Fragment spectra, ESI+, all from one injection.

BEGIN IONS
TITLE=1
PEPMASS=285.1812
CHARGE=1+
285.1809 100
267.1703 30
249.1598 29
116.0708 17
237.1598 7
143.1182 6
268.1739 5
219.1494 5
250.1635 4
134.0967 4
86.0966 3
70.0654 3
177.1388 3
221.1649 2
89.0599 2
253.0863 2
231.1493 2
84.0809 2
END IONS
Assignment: Ion formula probably C14H25N2O4+. Observed at 2.1 min.
Annotated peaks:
  285.1809 = C14H25N2O4+ precursor
  267.1703 = C14H23N2O3+ loss of H2O
  249.1598 = C14H21N2O2+ loss of 2 H2O
  237.1598 = C13H21N2O2+ loss of CH4O2
  231.1493 = C14H19N2O+ loss of 3 H2O
  221.1649 = C13H21N2O+ loss of CH2O2 + H2O
  219.1494 = C13H19N2O+ loss of CH6O3
  177.1388 = C11H17N2+ loss of C3H8O4
  143.1182 = C7H15N2O+ loss of C7H10O3
  134.0967 = C9H12N+ loss of C5H13NO4
  116.0708 = C5H10NO2+ loss of C9H15NO2
  86.0966 = C5H12N+ loss of C9H13NO4
  84.0809 = C5H10N+
  70.0654 = C4H8N+

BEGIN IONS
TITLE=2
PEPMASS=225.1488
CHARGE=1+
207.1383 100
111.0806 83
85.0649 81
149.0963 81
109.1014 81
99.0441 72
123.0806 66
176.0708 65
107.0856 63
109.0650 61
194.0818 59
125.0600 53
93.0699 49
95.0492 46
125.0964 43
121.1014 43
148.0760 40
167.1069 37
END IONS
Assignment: The ion is best explained as C13H21O3+. Observed at 2.1 min.
Annotated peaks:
  207.1383 = C13H19O2+ loss of H2O
  167.1069 = C10H15O2+ loss of C3H6O
  149.0963 = C10H13O+ loss of C3H8O2
  125.0964 = C8H13O+ loss of C5H8O2
  125.0600 = C7H9O2+ loss of C6H12O
  123.0806 = C8H11O+ loss of C5H10O2
  121.1014 = C9H13+ loss of C4H8O3
  111.0806 = C7H11O+ loss of C6H10O2
  109.1014 = C8H13+ loss of C5H8O3
  109.0650 = C7H9O+ loss of C6H12O2
  107.0856 = C8H11+ loss of C5H10O3
  99.0441 = C5H7O2+ loss of C8H14O
  95.0492 = C6H7O+ loss of C7H14O2
  93.0699 = C7H9+ loss of C6H12O3
  85.0649 = C5H9O+ loss of C8H12O2

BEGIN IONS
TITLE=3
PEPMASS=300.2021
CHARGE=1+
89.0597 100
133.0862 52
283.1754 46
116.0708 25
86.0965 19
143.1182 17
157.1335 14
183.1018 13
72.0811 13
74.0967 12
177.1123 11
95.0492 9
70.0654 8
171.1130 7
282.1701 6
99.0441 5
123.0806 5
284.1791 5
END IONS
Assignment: The ion is C12H30NO7+. Observed at 2.1 min.
Annotated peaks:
  283.1754 = C12H27O7+ loss of NH3
  183.1018 = C10H15O3+ loss of C2H15NO4
  133.0862 = C6H13O3+ loss of C6H17NO4
  123.0806 = C8H11O+ loss of C4H19NO6
  99.0441 = C5H7O2+
  95.0492 = C6H7O+
  89.0597 = C4H9O2+

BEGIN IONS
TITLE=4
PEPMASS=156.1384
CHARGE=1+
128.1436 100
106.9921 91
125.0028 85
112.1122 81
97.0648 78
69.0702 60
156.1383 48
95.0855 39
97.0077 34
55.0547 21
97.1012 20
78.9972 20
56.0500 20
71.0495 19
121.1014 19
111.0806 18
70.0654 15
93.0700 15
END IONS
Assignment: The ion is C9H18NO+. Observed at 2.1 min.
Annotated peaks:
  156.1383 = C9H18NO+ precursor
  128.1436 = C8H18N+ loss of CO
  121.1014 = C9H13+ loss of H2O + NH3
  112.1122 = C7H14N+ loss of C2H4O
  111.0806 = C7H11O+ loss of C2H7N
  97.1012 = C7H13+ loss of C2H5NO
  97.0648 = C6H9O+ loss of C3H9N
  95.0855 = C7H11+ loss of C2H7NO
  93.0700 = C7H9+ loss of C2H9NO
  71.0495 = C4H7O+ loss of C5H11N
  70.0654 = C4H8N+ loss of C5H10O
  69.0702 = C5H9+ loss of C4H9NO
  56.0500 = C3H6N+ loss of C6H12O
  55.0547 = C4H7+ loss of C5H11NO

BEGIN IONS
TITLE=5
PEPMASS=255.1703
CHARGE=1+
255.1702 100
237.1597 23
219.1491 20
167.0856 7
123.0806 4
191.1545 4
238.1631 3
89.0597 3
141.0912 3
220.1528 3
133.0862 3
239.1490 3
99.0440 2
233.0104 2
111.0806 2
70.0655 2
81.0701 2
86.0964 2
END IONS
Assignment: Ion formula probably C13H23N2O3+. Observed at 2.2 min.
Annotated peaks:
  255.1702 = C13H23N2O3+ precursor
  237.1597 = C13H21N2O2+ loss of H2O
  219.1491 = C13H19N2O+ loss of 2 H2O
  191.1545 = C12H19N2+ loss of CH2O2 + H2O
  141.0912 = C8H13O2+ loss of C5H10N2O
  123.0806 = C8H11O+ loss of C5H12N2O2
  111.0806 = C7H11O+ loss of C6H12N2O2
  99.0440 = C5H7O2+ loss of C8H16N2O
  86.0964 = C5H12N+ loss of C8H11NO3
  81.0701 = C6H9+ loss of C7H14N2O3
  70.0655 = C4H8N+ loss of C9H15NO3

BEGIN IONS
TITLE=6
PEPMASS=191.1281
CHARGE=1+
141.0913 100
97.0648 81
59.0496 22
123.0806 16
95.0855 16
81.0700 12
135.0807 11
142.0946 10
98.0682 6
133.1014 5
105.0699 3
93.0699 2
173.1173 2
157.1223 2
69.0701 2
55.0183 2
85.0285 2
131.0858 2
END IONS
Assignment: Likely formula C9H18O4 ([M+H]+, ion C9H19O4+). Observed at 2.2 min.
Annotated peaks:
  141.0913 = C8H13O2+ loss of CH6O2
  123.0806 = C8H11O+ loss of CH8O3
  97.0648 = C6H9O+ loss of C3H10O3
  95.0855 = C7H11+ loss of C2H8O4
  81.0700 = C6H9+ loss of C3H10O4
  59.0496 = C3H7O+ loss of C6H12O3
Ranked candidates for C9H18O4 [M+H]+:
  2-(methoxymethyl)-4,6-dimethyloxane-3,5-diol, COCC1OC(C)C(O)C(C)C1O 0.04
  methyl (6S)-6,8-dihydroxyoctanoate, COC(=O)CCCCC(O)CCO 0.04
  2-(methoxymethyl)-5,6-dimethyloxane-3,4-diol, COCC1OC(C)C(C)C(O)C1O 0.04
  none of these 0.88

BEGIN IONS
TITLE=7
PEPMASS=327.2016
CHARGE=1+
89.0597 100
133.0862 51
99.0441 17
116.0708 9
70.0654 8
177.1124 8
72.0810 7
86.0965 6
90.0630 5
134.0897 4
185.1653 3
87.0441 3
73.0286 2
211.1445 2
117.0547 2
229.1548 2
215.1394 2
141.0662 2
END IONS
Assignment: [M+H]+ of C14H30O8: heptaethylene glycol, OCCOCCOCCOCCOCCOCCOCCO. Observed at 2.2 min.
Annotated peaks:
  177.1124 = C8H17O4+ (piece *CCOCCOCCOCCO)
  133.0862 = C6H13O3+ (piece *CCOCCOCCO)
  99.0441 = C5H7O2+
  89.0597 = C4H9O2+ (piece *CCOCCO)
Ranked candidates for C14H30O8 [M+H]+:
  heptaethylene glycol, OCCOCCOCCOCCOCCOCCOCCO 0.97
  none of these 0.03

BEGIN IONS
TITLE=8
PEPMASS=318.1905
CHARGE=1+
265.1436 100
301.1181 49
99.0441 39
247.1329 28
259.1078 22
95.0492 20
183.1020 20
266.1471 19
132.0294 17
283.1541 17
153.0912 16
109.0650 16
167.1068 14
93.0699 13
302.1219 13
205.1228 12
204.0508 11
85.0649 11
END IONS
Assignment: Likely formula C15H24O6 ([M+NH4]+, ion C15H28NO6+). Observed at 2.3 min.
Annotated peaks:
  283.1541 = C15H23O5+ loss of H2O + NH3
  265.1436 = C15H21O4+ loss of 2 H2O + NH3
  247.1329 = C15H19O3+ loss of H9NO3
  205.1228 = C13H17O2+ loss of C2H11NO4
  204.0508 = C7H10NO6+ loss of C8H18
  183.1020 = C10H15O3+ loss of C5H13NO3
  167.1068 = C10H15O2+ loss of C5H13NO4
  153.0912 = C9H13O2+ loss of C6H15NO4
  109.0650 = C7H9O+
  99.0441 = C5H7O2+
  95.0492 = C6H7O+
  93.0699 = C7H9+
  85.0649 = C5H9O+

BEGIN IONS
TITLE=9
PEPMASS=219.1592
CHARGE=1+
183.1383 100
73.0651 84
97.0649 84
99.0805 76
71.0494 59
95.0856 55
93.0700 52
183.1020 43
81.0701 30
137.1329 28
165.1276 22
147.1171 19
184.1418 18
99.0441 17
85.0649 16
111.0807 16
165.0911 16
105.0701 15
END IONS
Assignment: Likely formula C11H22O4 ([M+H]+, ion C11H23O4+). Observed at 2.3 min.
Annotated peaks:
  183.1383 = C11H19O2+ loss of 2 H2O
  165.1276 = C11H17O+ loss of 3 H2O
  147.1171 = C11H15+ loss of H8O4
  137.1329 = C10H17+ loss of CH6O4
  111.0807 = C7H11O+ loss of C4H12O3
  105.0701 = C8H9+ loss of C3H14O4
  99.0805 = C6H11O+ loss of C5H12O3
  99.0441 = C5H7O2+ loss of C6H16O2
  97.0649 = C6H9O+ loss of C5H14O3
  95.0856 = C7H11+ loss of C4H12O4
  93.0700 = C7H9+ loss of C4H14O4
  85.0649 = C5H9O+ loss of C6H14O3
  81.0701 = C6H9+ loss of C5H14O4
  73.0651 = C4H9O+ loss of C7H14O3
  71.0494 = C4H7O+ loss of C7H16O3

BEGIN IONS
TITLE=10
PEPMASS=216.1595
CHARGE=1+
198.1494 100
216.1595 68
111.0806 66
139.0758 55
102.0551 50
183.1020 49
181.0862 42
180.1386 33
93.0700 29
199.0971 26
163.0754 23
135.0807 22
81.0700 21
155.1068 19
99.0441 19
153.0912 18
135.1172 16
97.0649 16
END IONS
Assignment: Likely formula C11H21NO3 ([M+H]+, ion C11H22NO3+). Observed at 2.3 min.
Annotated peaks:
  216.1595 = C11H22NO3+ precursor
  198.1494 = C11H20NO2+ loss of H2O
  180.1386 = C11H18NO+ loss of 2 H2O
  155.1068 = C9H15O2+ loss of C2H7NO
  153.0912 = C9H13O2+ loss of C2H9NO
  139.0758 = C8H11O2+ loss of C3H11NO
  135.1172 = C10H15+ loss of CH7NO3
  135.0807 = C9H11O+ loss of C2H11NO2
  111.0806 = C7H11O+ loss of C4H11NO2
  102.0551 = C4H8NO2+ loss of C7H14O
  99.0441 = C5H7O2+ loss of C6H15NO
  97.0649 = C6H9O+ loss of C5H13NO2
  93.0700 = C7H9+ loss of C4H13NO3
  81.0700 = C6H9+ loss of C5H13NO3

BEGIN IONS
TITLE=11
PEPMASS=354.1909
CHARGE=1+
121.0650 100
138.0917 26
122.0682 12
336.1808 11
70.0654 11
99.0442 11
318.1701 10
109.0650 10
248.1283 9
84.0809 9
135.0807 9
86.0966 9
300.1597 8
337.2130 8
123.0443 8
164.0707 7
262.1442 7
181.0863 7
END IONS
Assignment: Likely formula C18H27NO6 ([M+H]+, ion C18H28NO6+). Likely class: Phenols. Observed at 2.3 min.
Annotated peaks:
  336.1808 = C18H26NO5+ loss of H2O
  318.1701 = C18H24NO4+ loss of 2 H2O
  300.1597 = C18H22NO3+ loss of 3 H2O
  262.1442 = C15H20NO3+ loss of C3H8O3
  248.1283 = C14H18NO3+ loss of C4H10O3
  181.0863 = C10H13O3+ loss of C8H15NO3
  164.0707 = C9H10NO2+ loss of C9H18O4
  138.0917 = C8H12NO+
  135.0807 = C9H11O+
  123.0443 = C7H7O2+
  121.0650 = C8H9O+
  109.0650 = C7H9O+
  99.0442 = C5H7O2+
  86.0966 = C5H12N+
  84.0809 = C5H10N+
  70.0654 = C4H8N+

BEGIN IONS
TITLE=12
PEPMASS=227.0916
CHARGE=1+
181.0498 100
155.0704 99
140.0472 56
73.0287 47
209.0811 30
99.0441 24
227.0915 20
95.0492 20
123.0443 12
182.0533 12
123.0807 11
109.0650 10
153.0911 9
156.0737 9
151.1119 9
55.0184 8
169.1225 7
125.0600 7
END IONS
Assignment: Likely formula C11H14O5 ([M+H]+, ion C11H15O5+). Likely class: Organooxygen compounds. Observed at 2.3 min.
Annotated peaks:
  227.0915 = C11H15O5+ precursor
  209.0811 = C11H13O4+ loss of H2O
  181.0498 = C9H9O4+ loss of C2H6O
  155.0704 = C8H11O3+ loss of C3H4O2
  153.0911 = C9H13O2+ loss of C2H2O3
  140.0472 = C7H8O3+•
  125.0600 = C7H9O2+ loss of C4H6O3
  123.0807 = C8H11O+ loss of C3H4O4
  123.0443 = C7H7O2+ loss of C4H8O3
  109.0650 = C7H9O+ loss of C4H6O4
  99.0441 = C5H7O2+ loss of C6H8O3
  95.0492 = C6H7O+ loss of C5H8O4
  73.0287 = C3H5O2+ loss of C8H10O3
  55.0184 = C3H3O+ loss of C8H12O4
Ranked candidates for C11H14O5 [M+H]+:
  COc1cc(C(=O)CCO)cc(OC)c1O 0.44
  COc1cc(C(=O)CCO)cc(CO)c1O 0.03
  none of these 0.53

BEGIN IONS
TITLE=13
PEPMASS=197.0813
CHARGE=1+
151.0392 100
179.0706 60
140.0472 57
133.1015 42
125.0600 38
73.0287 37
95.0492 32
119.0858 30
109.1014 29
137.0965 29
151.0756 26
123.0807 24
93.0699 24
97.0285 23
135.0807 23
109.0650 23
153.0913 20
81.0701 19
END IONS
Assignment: Likely formula C10H12O4 ([M+H]+, ion C10H13O4+). Observed at 2.3 min.
Annotated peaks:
  179.0706 = C10H11O3+ loss of H2O
  153.0913 = C9H13O2+ loss of CO2
  151.0756 = C9H11O2+ loss of CH2O2
  151.0392 = C8H7O3+ loss of C2H6O
  140.0472 = C7H8O3+•
  135.0807 = C9H11O+ loss of CH2O3
  125.0600 = C7H9O2+ loss of C3H4O2
  123.0807 = C8H11O+ loss of C2H2O3
  119.0858 = C9H11+ loss of CH2O4
  109.1014 = C8H13+ loss of C2O4
  109.0650 = C7H9O+ loss of C3H4O3
  97.0285 = C5H5O2+ loss of C5H8O2
  95.0492 = C6H7O+ loss of C4H6O3
  93.0699 = C7H9+ loss of C3H4O4
  81.0701 = C6H9+ loss of C4H4O4
  73.0287 = C3H5O2+ loss of C7H8O2
Ranked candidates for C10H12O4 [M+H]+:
  beta-Hydroxypropiovanillone, COc1cc(C(=O)CCO)ccc1O 0.12
  2,4'-dihydroxy-3'-methoxypropiophenone, COc1cc(C(=O)C(C)O)ccc1O 0.04
  none of these 0.84

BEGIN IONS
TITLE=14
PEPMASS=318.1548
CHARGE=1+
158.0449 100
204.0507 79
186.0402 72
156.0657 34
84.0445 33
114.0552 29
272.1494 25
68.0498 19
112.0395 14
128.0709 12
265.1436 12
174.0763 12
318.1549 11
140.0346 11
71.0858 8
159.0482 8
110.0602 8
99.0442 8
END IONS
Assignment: The ion is C14H24NO7+. Observed at 2.4 min.
Annotated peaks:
  318.1549 = C14H24NO7+ precursor
  272.1494 = C13H22NO5+ loss of CH2O2
  204.0507 = C7H10NO6+ loss of C7H14O
  186.0402 = C7H8NO5+ loss of C7H16O2
  174.0763 = C7H12NO4+ loss of C7H12O3
  158.0449 = C6H8NO4+ loss of C8H16O3
  156.0657 = C7H10NO3+ loss of C7H14O4
  140.0346 = C6H6NO3+ loss of C8H18O4
  128.0709 = C6H10NO2+ loss of C8H14O5
  114.0552 = C5H8NO2+
  112.0395 = C5H6NO2+
  110.0602 = C6H8NO+
  99.0442 = C5H7O2+
  84.0445 = C4H6NO+
  71.0858 = C5H11+
  68.0498 = C4H6N+

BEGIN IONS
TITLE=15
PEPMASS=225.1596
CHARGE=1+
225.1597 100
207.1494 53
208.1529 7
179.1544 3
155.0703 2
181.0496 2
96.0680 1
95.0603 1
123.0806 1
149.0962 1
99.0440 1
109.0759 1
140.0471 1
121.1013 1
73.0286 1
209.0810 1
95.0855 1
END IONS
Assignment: Likely formula C12H20N2O2 ([M+H]+, ion C12H21N2O2+). Observed at 2.4 min.
Annotated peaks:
  225.1597 = C12H21N2O2+ precursor
  207.1494 = C12H19N2O+ loss of H2O
  179.1544 = C11H19N2+ loss of CH2O2

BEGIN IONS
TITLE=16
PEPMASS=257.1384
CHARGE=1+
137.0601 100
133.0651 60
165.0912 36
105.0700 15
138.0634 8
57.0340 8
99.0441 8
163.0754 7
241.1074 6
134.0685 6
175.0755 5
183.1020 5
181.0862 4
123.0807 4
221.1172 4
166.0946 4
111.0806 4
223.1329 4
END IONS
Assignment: The ion is C13H21O5+. Observed at 2.4 min.
Annotated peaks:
  241.1074 = C12H17O5+ loss of CH4
  221.1172 = C13H17O3+ loss of 2 H2O
  183.1020 = C10H15O3+ loss of C3H6O2
  181.0862 = C10H13O3+ loss of C3H8O2
  175.0755 = C11H11O2+ loss of C2H10O3
  165.0912 = C10H13O2+ loss of C3H8O3
  163.0754 = C10H11O2+ loss of C3H10O3
  137.0601 = C8H9O2+ loss of C5H12O3
  133.0651 = C9H9O+ loss of C4H12O4
  123.0807 = C8H11O+ loss of C5H10O4
  105.0700 = C8H9+ loss of C5H12O5
  99.0441 = C5H7O2+ loss of C8H14O3
  57.0340 = C3H5O+

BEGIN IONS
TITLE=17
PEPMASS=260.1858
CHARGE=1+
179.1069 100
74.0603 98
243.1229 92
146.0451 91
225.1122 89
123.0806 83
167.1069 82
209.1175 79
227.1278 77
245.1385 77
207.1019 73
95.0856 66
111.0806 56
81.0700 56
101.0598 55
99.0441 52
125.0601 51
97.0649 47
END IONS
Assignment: The ion is C13H26NO4+. Observed at 2.4 min.
Annotated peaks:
  179.1069 = C11H15O2+ loss of C2H11NO2
  167.1069 = C10H15O2+ loss of C3H11NO2
  125.0601 = C7H9O2+ loss of C6H17NO2
  123.0806 = C8H11O+ loss of C5H15NO3
  111.0806 = C7H11O+ loss of C6H15NO3
  101.0598 = C5H9O2+ loss of C8H17NO2
  99.0441 = C5H7O2+ loss of C8H19NO2
  97.0649 = C6H9O+ loss of C7H17NO3
  95.0856 = C7H11+ loss of C6H15NO4
  81.0700 = C6H9+ loss of C7H17NO4

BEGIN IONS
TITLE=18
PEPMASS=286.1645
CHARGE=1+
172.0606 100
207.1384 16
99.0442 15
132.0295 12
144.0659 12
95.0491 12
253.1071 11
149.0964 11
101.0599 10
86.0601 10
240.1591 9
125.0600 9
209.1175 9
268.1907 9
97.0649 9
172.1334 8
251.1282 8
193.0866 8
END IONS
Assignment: The ion is C14H24NO5+. Observed at 2.4 min.
Annotated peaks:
  251.1282 = C14H19O4+ loss of H2O + NH3
  240.1591 = C13H22NO3+ loss of CH2O2
  209.1175 = C12H17O3+ loss of C2H7NO2
  207.1384 = C13H19O2+ loss of CH5NO3
  193.0866 = C11H13O3+ loss of C3H11NO2
  172.1334 = C9H18NO2+ loss of C5H6O3
  172.0606 = C7H10NO4+ loss of C7H14O
  149.0964 = C10H13O+ loss of C4H11NO4
  144.0659 = C6H10NO3+ loss of C8H14O2
  132.0295 = C4H6NO4+ loss of C10H18O
  125.0600 = C7H9O2+ loss of C7H15NO3
  101.0599 = C5H9O2+ loss of C9H15NO3
  99.0442 = C5H7O2+ loss of C9H17NO3
  97.0649 = C6H9O+ loss of C8H15NO4
  95.0491 = C6H7O+ loss of C8H17NO4
  86.0601 = C4H8NO+

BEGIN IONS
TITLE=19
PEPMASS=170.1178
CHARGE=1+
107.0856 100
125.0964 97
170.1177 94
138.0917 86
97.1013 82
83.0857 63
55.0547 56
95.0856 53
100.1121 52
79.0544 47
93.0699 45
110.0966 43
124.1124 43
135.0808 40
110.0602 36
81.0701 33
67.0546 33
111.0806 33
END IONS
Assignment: The ion is C9H16NO2+. Observed at 2.5 min.
Annotated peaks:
  170.1177 = C9H16NO2+ precursor
  138.0917 = C8H12NO+ loss of CH4O
  135.0808 = C9H11O+ loss of H2O + NH3
  125.0964 = C8H13O+ loss of CH3NO
  124.1124 = C8H14N+ loss of CH2O2
  111.0806 = C7H11O+ loss of C2H5NO
  110.0966 = C7H12N+ loss of C2H4O2
  110.0602 = C6H8NO+ loss of C3H8O
  107.0856 = C8H11+ loss of CH5NO2
  100.1121 = C6H14N+ loss of C3H2O2
  97.1013 = C7H13+ loss of C2H3NO2
  95.0856 = C7H11+ loss of C2H5NO2
  93.0699 = C7H9+ loss of C2H7NO2
  83.0857 = C6H11+ loss of C3H5NO2
  81.0701 = C6H9+ loss of C3H7NO2
  79.0544 = C6H7+ loss of C3H9NO2
  67.0546 = C5H7+ loss of C4H9NO2
  55.0547 = C4H7+ loss of C5H9NO2

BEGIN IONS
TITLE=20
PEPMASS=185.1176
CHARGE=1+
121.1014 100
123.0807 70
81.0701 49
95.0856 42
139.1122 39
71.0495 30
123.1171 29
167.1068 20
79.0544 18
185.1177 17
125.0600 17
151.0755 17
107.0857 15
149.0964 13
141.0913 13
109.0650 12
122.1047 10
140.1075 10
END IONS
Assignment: Likely formula C10H16O3 ([M+H]+, ion C10H17O3+). Observed at 2.5 min.
Annotated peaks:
  185.1177 = C10H17O3+ precursor
  167.1068 = C10H15O2+ loss of H2O
  151.0755 = C9H11O2+ loss of CH6O
  149.0964 = C10H13O+ loss of 2 H2O
  141.0913 = C8H13O2+ loss of C2H4O
  139.1122 = C9H15O+ loss of CH2O2
  125.0600 = C7H9O2+ loss of C3H8O
  123.1171 = C9H15+ loss of CH2O3
  123.0807 = C8H11O+ loss of C2H6O2
  121.1014 = C9H13+ loss of CH2O2 + H2O
  109.0650 = C7H9O+ loss of C3H8O2
  107.0857 = C8H11+ loss of C2H6O3
  95.0856 = C7H11+ loss of C3H6O3
  81.0701 = C6H9+ loss of C4H8O3
  79.0544 = C6H7+ loss of C4H10O3
  71.0495 = C4H7O+ loss of C6H10O2

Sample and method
Species: Homo sapiens
Acquired on: Q Exactive
Study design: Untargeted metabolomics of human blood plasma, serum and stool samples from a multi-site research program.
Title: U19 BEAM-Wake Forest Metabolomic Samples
